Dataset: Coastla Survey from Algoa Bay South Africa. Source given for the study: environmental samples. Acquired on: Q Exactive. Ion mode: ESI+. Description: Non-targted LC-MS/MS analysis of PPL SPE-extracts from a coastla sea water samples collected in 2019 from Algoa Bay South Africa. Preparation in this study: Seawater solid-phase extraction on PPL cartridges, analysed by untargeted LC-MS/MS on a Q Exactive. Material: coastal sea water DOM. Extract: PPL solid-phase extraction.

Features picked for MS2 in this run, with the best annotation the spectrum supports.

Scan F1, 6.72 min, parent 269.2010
211.1228, 18 C14H15N2+ (loss of C4H10); 226.1462, 100 C15H18N2+•; 227.1540, 3;
269.2008, 11 precursor
Assignment: C18H25N2+; most likely C18H24N2 as [M+H]+. No structure assigned.
Chance of each structure for C18H24N2 [M+H]+: 4-N-phenyl-1-N,4-N-di(propan-2-yl)benzene-1,4-diamine, CC(C)Nc1ccc(N(c2ccccc2)C(C)C)cc1 22% | N-propan-2-yl-4-[4-(propan-2-ylamino)phenyl]aniline, CC(C)Nc1ccc(-c2ccc(NC(C)C)cc2)cc1 3% | something else 75%

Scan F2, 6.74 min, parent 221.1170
95.0496, 12 C6H7O+; 105.0702, 23 C8H9+; 106.0735, 19;
107.0857, 10 C8H11+; 119.0857, 11 C9H11+; 133.1012, 10 C10H13+ (loss of C3H4O3);
147.1168, 9 C11H15+ (loss of C2H2O3); 161.0960, 26 C11H13O+ (loss of C2H4O2); 175.1118, 9 C12H15O+ (loss of CH2O2);
188.0831, 16 C12H12O2+•; 189.0908, 28 C12H13O2+ (loss of CH4O); 189.1100, 16;
203.1429, 23; 221.1169, 100 precursor
Assignment: The ion is C13H17O3+.

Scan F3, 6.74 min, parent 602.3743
89.0602, 15 C4H9O2+; 97.1016, 5 C7H13+; 125.0962, 6 C8H13O+;
133.0859, 9 C6H13O3+; 197.1171, 3; 215.1277, 100 C11H19O4+;
259.1537, 15 C13H23O5+; 303.1799, 11 C15H27O6+; 347.2063, 4;
391.2325, 2; 567.3370, 3
Assignment: C27H56NO13+; most likely C27H52O13 as [M+NH4]+. No structure assigned.
Chance of each structure for C27H52O13 [M+NH4]+: O=C(O)CCCCCCCC(=O)OCCOCCOCCOCCOCCOCCOCCOCCOCCO (in silico) 15% | O=C(CCCCCCCC(=O)OCCOCCOCCOCCOCCO)OCCOCCOCCOCCO (in silico) 7% | something else 78%

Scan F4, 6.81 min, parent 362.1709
91.0547, 7 C7H7+; 120.0809, 10 C8H10N+; 146.0600, 4 C9H8NO+;
163.0869, 2; 175.0866, 7 C10H11N2O+; 191.0814, 100 C10H11N2O2+;
217.0973, 2; 221.0924, 2; 259.1440, 92 C15H19N2O2+;
287.1392, 3
Assignment: Formula C18H23N3O5 ([M+H]+), rings plus double bonds: 9. No structure assigned.

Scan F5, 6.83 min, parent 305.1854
95.0860, 10 C7H11+; 130.0652, 9 C9H8N+; 142.1227, 3;
146.0600, 20 C9H8NO+; 157.0760, 4; 158.0600, 100 C10H8NO+;
175.0866, 22 C10H11N2O+; 287.1753, 13 C17H23N2O2+ (loss of H2O)
Assignment: C17H25N2O3+; most likely C17H24N2O3 as [M+H]+. No structure assigned.

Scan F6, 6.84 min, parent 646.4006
89.0602, 19 C4H9O2+; 97.1016, 5 C7H13+; 99.0445, 2;
125.0962, 6 C8H13O+; 133.0860, 11 C6H13O3+; 177.1120, 2;
197.1171, 3; 215.1277, 100 C11H19O4+; 241.1434, 2;
259.1539, 17 C13H23O5+; 303.1800, 11 C15H27O6+; 347.2061, 5 C17H31O7+;
611.3622, 3
Assignment: C29H60NO14+; most likely C29H56O14 as [M+NH4]+. No structure assigned.
Chance of each structure for C29H56O14 [M+NH4]+: O=C(O)CCCCCCCC(=O)OCCOCCOCCOCCOCCOCCOCCOCCOCCOCCO (in silico) 16% | something else 84%

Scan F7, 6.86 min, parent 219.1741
105.0701, 4 C8H9+; 119.0858, 4 C9H11+; 131.0858, 4 C10H11+ (loss of C5H12O);
133.1015, 4 C10H13+ (loss of C5H10O); 145.1013, 5 C11H13+ (loss of C4H10O); 149.0961, 4 C10H13O+ (loss of C5H10);
159.0805, 4; 159.1169, 7 C12H15+ (loss of C3H8O); 161.0959, 5 C11H13O+ (loss of C4H10);
173.0962, 5; 173.1325, 5 C13H17+ (loss of C2H6O); 201.0912, 7;
203.1431, 19 C14H19O+ (loss of CH4); 219.1742, 100 precursor
Assignment: The ion is C15H23O+.

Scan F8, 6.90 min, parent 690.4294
86.0970, 23; 89.0602, 22 C4H9O2+; 97.1016, 6 C7H13+;
125.0962, 6 C8H13O+; 133.0860, 13 C6H13O3+; 179.0814, 7;
197.1170, 3; 215.1277, 100 C11H19O4+; 259.1539, 17 C13H23O5+;
292.1652, 7; 303.1801, 11 C15H27O6+; 310.1760, 4;
338.1704, 5; 347.2061, 5 C17H31O7+
Assignment: The ion is C31H64NO15+.

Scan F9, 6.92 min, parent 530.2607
86.0970, 48 C5H12N+; 132.1020, 15 C6H14NO2+; 146.0600, 13 C9H8NO+;
163.0865, 20 C9H11N2O+; 191.0814, 8 C10H11N2O2+; 199.1229, 41 C13H15N2+;
270.1236, 100 C15H16N3O2+; 298.1185, 12 C16H16N3O3+; 353.1607, 33;
371.1713, 46 C19H23N4O4+; 381.1555, 10 C20H21N4O4+; 399.1662, 6 C20H23N4O5+;
466.2449, 7 C25H32N5O4+ (loss of CH2O2 + H2O); 512.2501, 9 C26H34N5O6+ (loss of H2O)
Assignment: C26H36N5O7+; most likely C26H35N5O7 as [M+H]+. No structure assigned.

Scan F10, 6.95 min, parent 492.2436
81.0705, 31 C6H9+; 93.0704, 24 C7H9+; 95.0860, 31 C7H11+;
107.0859, 17 C8H11+; 109.1015, 16 C8H13+; 121.1014, 24 C9H13+;
231.1743, 16 C16H23O+; 248.2007, 29 C16H26NO+; 266.2111, 24;
428.2280, 25 C21H34NO8+ (loss of CH2O2 + H2O); 438.2122, 19 C22H32NO8+ (loss of 3 H2O); 446.2381, 20 C21H36NO9+ (loss of CH2O2);
456.2225, 36 C22H34NO9+ (loss of 2 H2O); 474.2330, 100 C22H36NO10+ (loss of H2O)
Assignment: C22H38NO11+; most likely C22H37NO11 as [M+H]+. No structure assigned.

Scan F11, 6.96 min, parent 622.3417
86.0969, 5 C5H12N+; 283.0901, 5; 350.1689, 4;
352.1474, 4 C11H22N5O8+; 378.1624, 3 C13H24N5O8+; 396.1736, 11 C13H26N5O9+;
410.1909, 4 C17H29N3NaO7+; 463.2531, 6 C21H36N4NaO6+; 465.2314, 3 C20H34N4NaO7+;
491.2452, 4; 509.2582, 23 C22H38N4NaO8+; 576.3365, 4 C27H47N5NaO7+ (loss of CH2O2);
604.3333, 5 C28H47N5NaO8+ (loss of H2O); 622.3424, 100 precursor
Assignment: C28H49N5NaO9+; most likely C28H49N5O9 as [M+Na]+. No structure assigned.

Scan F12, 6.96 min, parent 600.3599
86.0970, 100 C5H12N+; 151.0866, 5 C8H11N2O+; 169.0971, 7 C8H13N2O2+;
179.0815, 23 C9H11N2O2+; 197.0920, 12 C9H13N2O3+; 199.1801, 5 C11H23N2O+;
207.0763, 6 C10H11N2O3+; 225.0869, 15 C10H13N2O4+; 243.0974, 14 C10H15N2O5+;
292.1655, 22 C15H22N3O3+; 310.1759, 16 C15H24N3O4+; 328.1867, 8 C15H26N3O5+;
338.1708, 26 C16H24N3O5+; 356.1814, 28 C16H26N3O6+
Assignment: C28H50N5O9+; most likely C28H49N5O9 as [M+H]+. No structure assigned. This ion alone may not settle the call.

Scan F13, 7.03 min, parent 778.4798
86.0969, 7; 87.0446, 4; 89.0602, 26 C4H9O2+;
97.1018, 6 C7H13+; 115.0867, 4; 125.0962, 6 C8H13O+;
133.0860, 12 C6H13O3+; 177.1125, 3; 197.1168, 3;
215.1278, 100 C11H19O4+; 241.1440, 4 C13H21O4+; 259.1539, 18 C13H23O5+;
303.1797, 11; 347.2055, 4
Assignment: C35H72NO17+; most likely C35H68O17 as [M+NH4]+. No structure assigned.
Chance of each structure for C35H68O17 [M+NH4]+: O=C(O)CCCCCCCC(=O)OCCOCCOCCOCCOCCOCCOCCOCCOCCOCCOCCOCCOCCO (in silico) 22% | something else 78%

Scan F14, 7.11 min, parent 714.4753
86.0969, 30 C5H12N+; 143.1179, 14 C7H15N2O+; 171.1127, 12 C8H15N2O2+;
185.1286, 12 C9H17N2O2+; 185.1647, 17 C10H21N2O+; 187.1440, 81 C9H19N2O2+;
213.1596, 21 C11H21N2O2+; 215.1390, 100 C10H19N2O3+; 269.1858, 13 C14H25N2O3+;
284.1966, 12; 296.1965, 16; 314.2072, 53;
427.2915, 13; 579.3862, 14 C29H51N6O6+
Assignment: C34H64N7O9+; most likely C34H63N7O9 as [M+H]+. No structure assigned.

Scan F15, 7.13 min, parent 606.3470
249.0846, 3 C10H14N2NaO4+; 267.0950, 5; 267.1677, 2;
318.1428, 2; 336.1527, 6; 362.1692, 2;
380.1790, 18; 380.2503, 3 C15H34N5O6+; 447.2578, 5 C21H36N4NaO5+;
449.2363, 4; 475.2530, 2 C22H36N4NaO6+; 493.2631, 29 C22H38N4NaO7+;
588.3372, 2 C28H47N5NaO7+ (loss of H2O); 606.3472, 100 precursor
Assignment: C28H49N5NaO8+; most likely C28H49N5O8 as [M+Na]+. No structure assigned.

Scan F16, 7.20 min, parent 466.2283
87.0446, 51 C4H7O2+; 101.0601, 16 C5H9O2+; 111.0444, 45 C6H7O2+;
129.0547, 19 C6H9O3+; 155.0703, 71 C8H11O3+; 169.0858, 22 C9H13O3+;
173.0808, 23 C8H13O4+; 187.0964, 39 C9H15O4+; 191.0912, 13 C8H15O5+;
245.1383, 100 C12H21O5+; 259.1175, 26 C12H19O6+; 277.1284, 13 C12H21O7+;
373.1858, 16 C18H29O8+ (loss of C2H7NO3); 431.2289, 36
Assignment: C20H36NO11+; most likely C20H32O11 as [M+NH4]+. No structure assigned.
Chance of each structure for C20H32O11 [M+NH4]+: CC(O)CC(=O)OC(C)CC(=O)OC(C)CC(=O)OC(C)CC(=O)OC(C)CC(=O)O 34% | something else 66%

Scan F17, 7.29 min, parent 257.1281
184.1122, 10 C13H14N+ (loss of C2H3NO2); 197.0833, 7 C13H11NO+•; 200.0940, 12 C12H12N2O+•;
201.1389, 11 C13H17N2+ (loss of C2O2); 212.1070, 21 C14H14NO+ (loss of CH3NO); 213.0657, 6 C12H9N2O2+ (loss of C3H8);
228.0887, 45; 229.0975, 40 C13H13N2O2+ (loss of C2H4); 229.1339, 67 C14H17N2O+ (loss of CO);
239.1187, 6 C15H15N2O+ (loss of H2O); 240.1018, 7 C15H14NO2+ (loss of NH3); 241.0969, 11 C14H13N2O2+ (loss of CH4);
242.1048, 61 C14H14N2O2+•; 257.1285, 100 precursor
Assignment: The ion is C15H17N2O2+.

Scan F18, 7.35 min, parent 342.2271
86.0970, 10 C5H12N+; 98.0970, 4; 101.0602, 7 C5H9O2+;
111.0450, 5 C6H7O2+; 115.0504, 8; 116.1075, 8 C6H14NO+;
183.1128, 12; 196.1697, 9 C12H22NO+; 211.1443, 6;
214.1801, 100 C12H24NO2+; 226.1436, 18 C12H20NO3+; 244.1539, 5 C12H22NO4+ (loss of C6H10O);
307.1549, 4; 324.2162, 4
Assignment: Tentative composition C18H32NO5+.

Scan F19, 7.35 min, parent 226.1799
81.0704, 28 C6H9+; 83.0861, 24 C6H11+; 93.0703, 12 C7H9+;
95.0860, 25 C7H11+; 97.1016, 17 C7H13+; 107.0858, 20 C8H11+;
121.1013, 20 C9H13+; 163.1480, 35 C12H19+ (loss of CH5NO2); 173.1324, 9 C13H17+ (loss of 2 H2O + NH3);
180.1746, 81 C12H22N+ (loss of CH2O2); 181.1585, 11 C12H21O+ (loss of CH3NO); 198.1852, 11;
208.1695, 25 C13H22NO+ (loss of H2O); 226.1800, 100 precursor
Assignment: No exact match. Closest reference: Brassylic acid, O=C(O)CCCCCCCCCCCC(=O)O ([M+H-H2O]+ 227.1642), shifted by -0.9840 (+HN -O). (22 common, 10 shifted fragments) Ion formula C13H24NO2+. Reads as O replaced by NH (such as acid to amide). The formula is firmer than the structure.

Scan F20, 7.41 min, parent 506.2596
81.0705, 40 C6H9+; 93.0704, 39 C7H9+; 95.0860, 43 C7H11+;
107.0859, 25 C8H11+; 121.1014, 33 C9H13+; 134.0449, 24 C4H8NO4+;
135.1169, 24 C10H15+; 162.0397, 29 C5H8NO5+; 262.2161, 23;
280.2270, 38 C17H30NO2+; 442.2434, 29 C22H36NO8+ (loss of CH2O2 + H2O); 460.2537, 40 C22H38NO9+ (loss of CH2O2);
470.2377, 33; 488.2491, 100 C23H38NO10+ (loss of H2O)
Assignment: Tentative composition C23H40NO11+.

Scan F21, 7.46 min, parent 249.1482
119.0857, 10 C9H11+; 133.1012, 11 C10H13+; 147.0804, 15 C10H11O+;
161.0960, 36 C11H13O+ (loss of C4H8O2); 161.1324, 14 C12H17+ (loss of C3H4O3); 173.0961, 10 C12H13O+ (loss of C3H8O2);
175.1118, 13 C12H15O+ (loss of C3H6O2); 175.1480, 14 C13H19+ (loss of C2H2O3); 185.1324, 12 C14H17+ (loss of CH2O2 + H2O);
189.1273, 23 C13H17O+ (loss of C2H4O2); 203.1430, 30 C14H19O+ (loss of CH2O2); 213.1273, 29 C15H17O+ (loss of 2 H2O);
231.1378, 100 C15H19O2+ (loss of H2O); 249.1478, 38 precursor
Assignment: The ion is C15H21O3+.

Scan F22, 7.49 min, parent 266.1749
121.1015, 3; 147.0805, 3; 159.0803, 3;
161.0961, 12 C11H13O+; 161.1323, 3; 175.1119, 3;
175.1481, 5 C13H19+ (loss of C2H5NO3); 185.1326, 5 C14H17+ (loss of CH7NO3); 189.1274, 8 C13H17O+ (loss of C2H7NO2);
203.1430, 13 C14H19O+ (loss of CH5NO2); 213.1274, 12 C15H17O+ (loss of 2 H2O + NH3); 231.1379, 100 C15H19O2+ (loss of H2O + NH3);
249.1484, 43 C15H21O3+ (loss of NH3); 266.1763, 3 precursor
Assignment: The ion is C15H24NO3+.

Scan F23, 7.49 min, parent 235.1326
91.0547, 44 C7H7+; 105.0703, 26 C8H9+; 119.0857, 34 C9H11+;
143.0856, 28 C11H11+ (loss of C3H8O3); 147.0804, 27 C10H11O+ (loss of C4H8O2); 151.0754, 73 C9H11O2+ (loss of C5H8O);
161.0961, 28 C11H13O+ (loss of C3H6O2); 163.1117, 27 C11H15O+ (loss of C3H4O2); 171.1168, 74 C13H15+ (loss of CH2O2 + H2O);
175.1117, 26 C12H15O+ (loss of C2H4O2); 189.1272, 76 C13H17O+ (loss of CH2O2); 191.1430, 61 C13H19O+ (loss of CO2);
217.1223, 100 C14H17O2+ (loss of H2O); 235.1314, 50 precursor
Assignment: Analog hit: artemisinin | CC1CCC2C(C)C(=O)OC3OC4(C)CCC1C32OO4 | [M+H-H2O]+ | delta -30.0106 | -CH2O. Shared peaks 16, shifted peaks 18. That gives C14H19O3+. The scaffold is a hypothesis.

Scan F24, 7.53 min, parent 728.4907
86.0969, 100 C5H12N+; 143.1178, 16 C7H15N2O+; 171.1127, 12 C8H15N2O2+;
185.1284, 13 C9H17N2O2+; 187.1440, 88 C9H19N2O2+; 199.1804, 20 C11H23N2O+;
215.1389, 100 C10H19N2O3+; 227.1752, 21 C12H23N2O2+; 268.1653, 14 C13H22N3O3+;
283.2014, 13 C15H27N2O3+; 310.2122, 17; 328.2228, 53;
441.3069, 15; 593.4019, 13 C30H53N6O6+
Assignment: C35H66N7O9+; most likely C35H65N7O9 as [M+H]+. No structure assigned.

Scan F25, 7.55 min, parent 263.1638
119.0857, 8 C9H11+; 133.1012, 7 C10H13+; 135.0804, 6 C9H11O+;
147.0804, 12 C10H11O+; 157.1011, 4 C12H13+; 159.1168, 6 C12H15+;
161.0960, 11 C11H13O+; 163.0752, 4 C10H11O2+; 185.1325, 5 C14H17+ (loss of C2H6O3);
189.0909, 9 C12H13O2+ (loss of C4H10O); 203.1431, 9 C14H19O+ (loss of C2H4O2); 207.1015, 9 C12H15O3+ (loss of C4H8);
245.1535, 9 C16H21O2+ (loss of H2O); 263.1639, 100 precursor
Assignment: The ion is C16H23O3+.

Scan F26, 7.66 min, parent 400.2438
85.0653, 4; 86.0969, 8 C5H12N+; 118.0865, 100 C5H12NO2+;
156.1020, 19 C8H14NO2+; 171.1494, 2; 184.0967, 4 C9H14NO3+;
217.1546, 22 C10H21N2O3+; 237.1602, 2; 255.1702, 19 C13H23N2O3+;
283.1650, 31 C14H23N2O4+
Assignment: C19H34N3O6+; most likely C19H33N3O6 as [M+H]+. No structure assigned.
Chance of each structure for C19H33N3O6 [M+H]+: CC(C)CC(=O)C(=O)NC(C)C(=O)NC(C(=O)NC(C(=O)O)C(C)C)C(C)C (in silico) 8% | CCC(C)C(=O)C(=O)NC(C)C(=O)NC(C(=O)NC(C(=O)O)C(C)C)C(C)C (in silico) 3% | something else 89%

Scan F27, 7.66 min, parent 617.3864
86.0970, 100 C5H12N+; 207.0764, 10 C10H11N2O3+; 225.0867, 5 C10H13N2O4+;
245.1859, 16 C12H25N2O3+; 251.1026, 7 C12H15N2O4+; 276.1337, 3;
292.1653, 4; 294.1444, 3; 310.1758, 6;
320.1604, 24 C16H22N3O4+; 338.1707, 19; 356.1815, 9 C16H26N3O6+;
451.2558, 10; 469.2656, 5 C22H37N4O7+
Assignment: C28H53N6O9+; most likely C28H49N5O9 as [M+NH4]+. No structure assigned. This ion alone may not settle the call.

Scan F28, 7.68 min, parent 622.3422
154.0839, 3 C6H13NNaO2+; 237.0847, 5 C9H14N2NaO4+; 265.0789, 3 C7H13N4O7+;
267.1678, 9; 283.0901, 8; 352.1477, 6;
380.2520, 11; 396.1737, 16; 463.2478, 4;
465.2321, 4 C20H34N4NaO7+; 491.2466, 4; 509.2576, 29 C22H38N4NaO8+;
604.3318, 7 C28H47N5NaO8+ (loss of H2O); 622.3423, 100 precursor
Assignment: C28H49N5NaO9+; most likely C28H49N5O9 as [M+Na]+. No structure assigned.

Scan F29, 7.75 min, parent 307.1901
81.0705, 29 C6H9+; 95.0859, 27 C7H11+; 99.0445, 46 C5H7O2+;
109.0652, 42 C7H9O+; 109.1016, 26 C8H13+; 111.0443, 100 C6H7O2+;
123.0807, 27 C8H11O+; 149.0962, 28 C10H13O+; 151.0753, 60 C9H11O2+;
169.0859, 32 C9H13O3+; 231.1376, 54 C15H19O2+ (loss of C3H8O2); 271.1693, 36 C18H23O2+ (loss of 2 H2O);
289.1796, 56 C18H25O3+ (loss of H2O); 307.1896, 91 precursor
Assignment: The ion is C18H27O4+.

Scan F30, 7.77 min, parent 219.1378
81.0706, 6 C6H9+; 91.0548, 8 C7H7+; 105.0702, 16 C8H9+;
117.0702, 10 C9H9+; 119.0857, 21 C9H11+; 131.0856, 35 C10H11+ (loss of C4H8O2);
145.1012, 41 C11H13+ (loss of C3H6O2); 157.1013, 11 C12H13+ (loss of C2H6O2); 159.1168, 49 C12H15+ (loss of C2H4O2);
173.1325, 100 C13H17+ (loss of CH2O2); 183.1168, 11 C14H15+ (loss of 2 H2O); 191.1430, 16 C13H19O+ (loss of CO);
201.1274, 14 C14H17O+ (loss of H2O); 219.1378, 78 precursor
Assignment: Level 3: related to the [M+H]+ ion of Dehydrocostus lactone, C=C1C(=O)OC2C1CCC(=C)C1CCC(=C)C12, with -C (-12.0000 Da). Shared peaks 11, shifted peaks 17. That gives C14H18O2 ([M+H]+). Treat the relationship as a lead only.

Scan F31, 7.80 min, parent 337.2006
97.0289, 30 C5H5O2+; 107.0861, 4 C8H11+; 123.0807, 6 C8H11O+;
151.0754, 38 C9H11O2+; 161.0962, 4 C11H13O+; 175.1116, 8 C12H15O+;
179.0703, 5 C10H11O3+; 189.1274, 13 C13H17O+; 207.1377, 19 C13H19O2+;
217.1226, 6 C14H17O2+; 235.1328, 100 C14H19O3+; 305.1747, 11 C18H25O4+ (loss of CH4O);
319.1900, 6 C19H27O4+ (loss of H2O); 337.2006, 99 precursor
Assignment: The ion is C19H29O5+.

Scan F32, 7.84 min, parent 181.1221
81.0705, 3 C6H9+; 93.0704, 6 C7H9+ (loss of C4H8O2); 95.0860, 7 C7H11+ (loss of C4H6O2);
107.0859, 14 C8H11+ (loss of C3H6O2); 121.0649, 3 C8H9O+ (loss of C3H8O); 121.1014, 10 C9H13+ (loss of C2H4O2);
123.0807, 3 C8H11O+ (loss of C3H6O); 125.0599, 4 C7H9O2+ (loss of C4H8); 135.1169, 26 C10H15+ (loss of CH2O2);
139.0755, 5 C8H11O2+ (loss of C3H6); 145.1012, 7 C11H13+ (loss of 2 H2O); 146.0632, 3;
163.1117, 23 C11H15O+ (loss of H2O); 181.1222, 100 precursor
Assignment: Neutral formula C11H16O2 ([M+H]+); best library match Dihydroactinidiolide, SMILES C12(C)CCCC(C)(C)C1=CC(=O)O2.

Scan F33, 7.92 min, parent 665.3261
86.0972, 3 C5H12N+; 213.0643, 1; 338.1113, 21;
377.1605, 5; 393.1536, 8; 395.1325, 9;
421.1470, 6 C17H21N6O7+; 439.1589, 32; 506.2399, 2;
508.2172, 5 C24H31N5NaO6+; 534.2339, 2 C26H33N5NaO6+; 552.2426, 37 C26H35N5NaO7+;
621.2987, 2; 665.3269, 100 precursor
Assignment: C32H46N6NaO8+; most likely C32H46N6O8 as [M+Na]+. No structure assigned.
